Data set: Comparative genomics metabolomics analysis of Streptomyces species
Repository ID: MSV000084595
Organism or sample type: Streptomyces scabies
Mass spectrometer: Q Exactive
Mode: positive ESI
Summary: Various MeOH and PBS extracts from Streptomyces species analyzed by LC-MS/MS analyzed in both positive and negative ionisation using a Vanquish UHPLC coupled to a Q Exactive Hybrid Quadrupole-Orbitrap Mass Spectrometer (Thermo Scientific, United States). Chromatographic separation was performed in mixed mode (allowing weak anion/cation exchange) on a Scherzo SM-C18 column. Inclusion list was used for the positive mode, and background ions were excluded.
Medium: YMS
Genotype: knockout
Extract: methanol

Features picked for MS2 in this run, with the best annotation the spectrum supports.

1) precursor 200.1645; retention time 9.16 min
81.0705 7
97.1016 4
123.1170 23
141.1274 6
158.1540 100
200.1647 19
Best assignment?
Assigned ions: 158.1540 C9H20NO+, 141.1274 C9H17O+, 123.1170 C9H15+, 97.1016 C7H13+, 81.0705 C6H9+. The ion is C11H22NO2+. (p = 1.00)

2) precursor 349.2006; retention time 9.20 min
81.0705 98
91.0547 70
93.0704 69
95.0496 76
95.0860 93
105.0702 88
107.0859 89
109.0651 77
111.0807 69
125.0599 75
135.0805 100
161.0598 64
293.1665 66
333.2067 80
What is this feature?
Fragment formulas: 135.0805 C9H11O+, 81.0705 C6H9+. Ion C20H29O5+, likely [M+H]+ of C20H28O5; structure open. (p = 0.95)

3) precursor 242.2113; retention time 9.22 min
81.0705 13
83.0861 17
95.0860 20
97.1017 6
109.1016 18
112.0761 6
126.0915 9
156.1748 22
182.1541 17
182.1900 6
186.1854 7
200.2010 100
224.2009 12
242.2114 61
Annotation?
Fragment formulas: 200.2010 C12H26NO+, 182.1541 C11H20NO+, 156.1748 C10H22N+, 109.1016 C8H13+, 95.0860 C7H11+, 83.0861 C6H11+. Ion C14H28NO2+, likely [M+H]+ of C14H27NO2; structure open. (p = 0.84).
Possible structures for C14H27NO2 [M+H]+ (probability): N-(11-oxododecyl)acetamide, CC(=O)CCCCCCCCCCNC(C)=O (0.26) | N-(12-oxododecyl)acetamide, CC(=O)NCCCCCCCCCCCC=O (0.07) | CCCCCCCCCC(NC(C)=O)C(C)=O (in silico) (0.04) | not listed (0.63)

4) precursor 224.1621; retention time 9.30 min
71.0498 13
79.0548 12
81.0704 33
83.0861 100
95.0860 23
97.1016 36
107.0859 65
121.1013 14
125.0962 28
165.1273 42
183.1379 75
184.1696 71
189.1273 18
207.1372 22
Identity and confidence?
The ion is C11H23NNaO2+. This ion alone may not settle the call. (p = 0.95)

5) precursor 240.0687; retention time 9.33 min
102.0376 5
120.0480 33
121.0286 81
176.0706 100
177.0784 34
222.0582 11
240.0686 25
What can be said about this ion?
Main product ions: 222.0582 C11H12NO2S+, 176.0706 C10H10NO2+, 121.0286 C7H5O2+, 120.0480 C4H10NOS+. Ion C11H14NO3S+, likely [M+H]+ of C11H13NO3S; structure open. (p = 0.75)

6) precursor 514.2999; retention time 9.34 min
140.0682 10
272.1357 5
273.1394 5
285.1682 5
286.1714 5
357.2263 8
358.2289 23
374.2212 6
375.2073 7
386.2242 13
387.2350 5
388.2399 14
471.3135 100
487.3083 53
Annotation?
No annotation.

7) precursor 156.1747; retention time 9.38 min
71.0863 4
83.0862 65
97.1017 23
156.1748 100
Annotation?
Fragments: 97.1017 C7H13+, 83.0862 C6H11+, 71.0863 C5H11+. The ion is C10H22N+. (p = 1.00)

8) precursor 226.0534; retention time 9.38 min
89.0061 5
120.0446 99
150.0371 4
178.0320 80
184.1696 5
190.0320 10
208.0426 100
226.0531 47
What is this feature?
Ion C10H12NO3S+, likely [M+H]+ of C10H11NO3S; structure open. (p = 0.96).
Possible structures for C10H11NO3S [M+H]+ (probability): OCC1N=C(c2ccccc2O)SC1O (in silico) (0.05) | Oc1ccccc1C1=NC(C(O)O)CS1 (in silico) (0.04) | OCC1(O)CSC(c2ccccc2O)=N1 (in silico) (0.03) | not listed (0.88)

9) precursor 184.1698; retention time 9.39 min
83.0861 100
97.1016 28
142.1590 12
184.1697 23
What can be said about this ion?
Fragment formulas: 142.1590 C9H20N+, 97.1016 C7H13+, 83.0861 C6H11+. The ion is C11H22NO+. (p = 1.00)

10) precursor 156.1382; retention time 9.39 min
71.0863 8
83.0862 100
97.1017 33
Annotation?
The ion is C9H18NO+. (p = 0.99)

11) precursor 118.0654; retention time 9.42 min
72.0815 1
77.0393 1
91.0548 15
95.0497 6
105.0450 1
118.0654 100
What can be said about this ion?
Main product ions: 91.0548 C7H7+, 77.0393 C6H5+. The ion is C8H8N+. (p = 1.00)

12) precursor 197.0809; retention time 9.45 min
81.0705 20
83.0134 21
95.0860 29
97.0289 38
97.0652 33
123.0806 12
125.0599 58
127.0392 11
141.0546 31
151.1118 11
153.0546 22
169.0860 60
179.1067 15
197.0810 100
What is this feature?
Fragments: 169.0860 C9H13O3+, 141.0546 C7H9O3+, 125.0599 C7H9O2+, 97.0652 C6H9O+, 97.0289 C5H5O2+, 95.0860 C7H11+. The ion is best explained as C10H13O4+.

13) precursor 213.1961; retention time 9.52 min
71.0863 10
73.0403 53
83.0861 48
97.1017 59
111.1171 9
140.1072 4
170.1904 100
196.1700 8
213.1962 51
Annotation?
Assigned ions: 170.1904 C11H24N+, 97.1017 C7H13+. Ion C12H25N2O+, likely [M+H]+ of C12H24N2O; structure open. (p = 0.97).
Possible structures for C12H24N2O [M+H]+ (probability): C=CCCCCCCCCCNC(N)=O (in silico) (0.17) | not listed (0.83)

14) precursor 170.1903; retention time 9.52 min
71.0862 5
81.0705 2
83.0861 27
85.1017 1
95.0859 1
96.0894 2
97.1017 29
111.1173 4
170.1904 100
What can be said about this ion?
Assigned ions: 111.1173 C8H15+, 97.1017 C7H13+, 85.1017 C6H13+, 83.0861 C6H11+, 81.0705 C6H9+, 71.0862 C5H11+. The ion is C11H24N+. Possibly formed in the source. (p = 1.00) Co-elutes with 13, which gives this ion as a fragment: possibly formed in the source.

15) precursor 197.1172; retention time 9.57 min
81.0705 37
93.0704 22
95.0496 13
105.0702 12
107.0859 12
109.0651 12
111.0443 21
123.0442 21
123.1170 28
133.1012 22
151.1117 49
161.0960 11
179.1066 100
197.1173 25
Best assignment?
Fragment formulas: 179.1066 C11H15O2+, 151.1117 C10H15O+, 81.0705 C6H9+. Ion C11H17O3+, likely [M+H]+ of C11H16O3; structure open. (p = 0.72)

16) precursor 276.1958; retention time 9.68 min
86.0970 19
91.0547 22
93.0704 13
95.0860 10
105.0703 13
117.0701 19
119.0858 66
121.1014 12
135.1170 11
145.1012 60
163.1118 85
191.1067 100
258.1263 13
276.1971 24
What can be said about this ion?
Main product ions: 191.1067 C12H15O2+, 163.1118 C11H15O+, 145.1012 C11H13+, 119.0858 C9H11+, 117.0701 C9H9+, 91.0547 C7H7+. The ion is C17H26NO2+. (p = 0.99)

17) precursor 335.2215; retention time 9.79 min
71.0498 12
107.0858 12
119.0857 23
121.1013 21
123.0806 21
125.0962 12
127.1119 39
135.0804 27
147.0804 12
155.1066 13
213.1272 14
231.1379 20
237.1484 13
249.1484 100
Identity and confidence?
Assigned ions: 249.1484 C15H21O3+, 135.0804 C9H11O+, 127.1119 C8H15O+, 119.0857 C9H11+. The ion is C20H31O4+. (p = 1.00)

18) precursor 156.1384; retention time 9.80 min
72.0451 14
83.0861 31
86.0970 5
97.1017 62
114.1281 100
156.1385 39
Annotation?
Fragment formulas: 114.1281 C7H16N+, 97.1017 C7H13+. Ion C9H18NO+, likely [M+H]+ of C9H17NO; structure open. (p = 0.84).
Possible structures for C9H17NO [M+H]+ (probability): CCC=CCCCNC(C)=O (in silico) (0.17) | not listed (0.83)

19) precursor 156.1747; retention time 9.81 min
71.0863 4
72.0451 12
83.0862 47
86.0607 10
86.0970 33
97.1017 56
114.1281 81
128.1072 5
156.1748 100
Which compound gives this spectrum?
Fragment formulas: 114.1281 C7H16N+, 97.1017 C7H13+, 83.0862 C6H11+. The ion is C10H22N+. Class: Organonitrogen compounds. (p = 0.99)

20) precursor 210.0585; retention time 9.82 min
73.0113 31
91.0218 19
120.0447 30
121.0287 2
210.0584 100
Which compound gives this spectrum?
Peaks explained: 121.0287 C7H5O2+, 120.0447 C7H6NO+, 91.0218 C3H7OS+, 73.0113 C3H5S+. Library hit: Aerugine; C10H11NO2S; [M+H]+; OCC1CSC(c2ccccc2O)=N1.

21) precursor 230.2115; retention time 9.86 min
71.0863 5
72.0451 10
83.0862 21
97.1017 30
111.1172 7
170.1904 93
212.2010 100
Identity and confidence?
Peaks explained: 212.2010 C13H26NO+, 170.1904 C11H24N+, 111.1172 C8H15+, 97.1017 C7H13+, 83.0862 C6H11+, 72.0451 C3H6NO+. Level 3: related to the [M+H]+ ion of N-(10-hydroxy-10-methylundecyl)acetamide, CC(=O)NCCCCCCCCCC(C)(C)O, with -CH2 (-14.0157 Da). Likely C13H27NO2, observed as [M+H]+. Probably one CH2 fewer (demethylated form or lower homolog); the site is not known.

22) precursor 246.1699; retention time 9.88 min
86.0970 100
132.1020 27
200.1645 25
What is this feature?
Peaks explained: 200.1645 C11H22NO2+, 132.1020 C6H14NO2+, 86.0970 C5H12N+. The ion is C12H24NO4+. Class: Carboxylic acids and derivatives. (p = 1.00)

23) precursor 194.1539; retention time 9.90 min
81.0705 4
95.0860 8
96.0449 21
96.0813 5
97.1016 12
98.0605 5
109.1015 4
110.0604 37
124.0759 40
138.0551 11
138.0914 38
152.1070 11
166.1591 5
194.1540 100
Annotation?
Assigned ions: 152.1070 C9H14NO+, 138.0914 C8H12NO+, 124.0759 C7H10NO+, 110.0604 C6H8NO+, 97.1016 C7H13+, 96.0449 C5H6NO+. The ion is C12H20NO+. (p = 0.97)

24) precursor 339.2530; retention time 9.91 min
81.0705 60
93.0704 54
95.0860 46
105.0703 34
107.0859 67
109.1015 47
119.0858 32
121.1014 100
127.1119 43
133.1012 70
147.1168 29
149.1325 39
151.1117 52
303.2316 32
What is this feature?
Peaks explained: 151.1117 C10H15O+, 133.1012 C10H13+, 121.1014 C9H13+, 107.0859 C8H11+, 93.0704 C7H9+, 81.0705 C6H9+. Ion C20H35O4+, likely [M+H]+ of C20H34O4; structure open. (p = 0.93)

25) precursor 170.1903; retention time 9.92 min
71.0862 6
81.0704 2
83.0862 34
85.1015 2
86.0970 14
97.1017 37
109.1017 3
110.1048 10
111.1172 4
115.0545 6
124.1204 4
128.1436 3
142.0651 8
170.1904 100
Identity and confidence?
Assigned ions: 128.1436 C8H18N+, 111.1172 C8H15+, 97.1017 C7H13+, 86.0970 C5H12N+, 83.0862 C6H11+, 71.0862 C5H11+. Ion C11H24N+, likely [M+H]+ of C11H23N; structure open. (p = 0.94)

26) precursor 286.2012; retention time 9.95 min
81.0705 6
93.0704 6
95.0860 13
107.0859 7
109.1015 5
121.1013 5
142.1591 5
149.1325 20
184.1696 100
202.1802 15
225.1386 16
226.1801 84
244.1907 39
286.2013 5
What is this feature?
Assigned ions: 244.1907 C13H26NO3+, 226.1801 C13H24NO2+, 202.1802 C11H24NO2+, 184.1696 C11H22NO+, 149.1325 C11H17+, 95.0860 C7H11+. The ion is C15H28NO4+. (p = 1.00)

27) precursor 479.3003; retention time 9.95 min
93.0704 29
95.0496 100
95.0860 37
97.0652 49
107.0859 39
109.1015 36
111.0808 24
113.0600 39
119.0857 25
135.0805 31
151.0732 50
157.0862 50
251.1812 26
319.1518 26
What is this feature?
Fragment formulas: 157.0862 C8H13O3+, 97.0652 C6H9O+, 95.0496 C6H7O+. The ion is C27H43O7+. (p = 1.00)

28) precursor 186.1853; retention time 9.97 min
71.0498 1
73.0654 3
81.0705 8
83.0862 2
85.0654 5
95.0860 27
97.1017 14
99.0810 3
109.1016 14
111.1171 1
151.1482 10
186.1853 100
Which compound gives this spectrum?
Main product ions: 151.1482 C11H19+, 109.1016 C8H13+, 97.1017 C7H13+, 95.0860 C7H11+. The ion is C11H24NO+. (p = 0.99)

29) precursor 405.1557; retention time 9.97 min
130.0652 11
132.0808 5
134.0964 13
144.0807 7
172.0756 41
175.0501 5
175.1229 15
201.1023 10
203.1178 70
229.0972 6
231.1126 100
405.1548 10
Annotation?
Assigned ions: 231.1126 C13H15N2O2+, 203.1178 C12H15N2O+. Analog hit: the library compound | CN1C(=O)C(Cc2c[nH]c3cccc([N+](=O)[O-])c23)N(C)C(=O)C1=Cc1cccc(O)c1 | [M+H]+ | delta -15.9949 | -O. Ion C22H21N4O4+, neutral C22H20N4O4. Suggests one oxygen fewer (a deoxy form).

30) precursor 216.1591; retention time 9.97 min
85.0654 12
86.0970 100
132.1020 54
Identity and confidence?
Assigned ions: 132.1020 C6H14NO2+, 86.0970 C5H12N+, 85.0654 C5H9O+. Ion C11H22NO3+, likely [M+H]+ of C11H21NO3; structure open. (p = 1.00).
Possible structures for C11H21NO3 [M+H]+ (probability): 4-methyl-2-(3-methylbutanoylamino)pentanoic acid, CC(C)CC(=O)NC(CC(C)C)C(=O)O (in silico) (0.05) | 4-methyl-2-(2-methylbutanoylamino)pentanoic acid, CCC(C)C(=O)NC(CC(C)C)C(=O)O (0.05) | not listed (0.90)
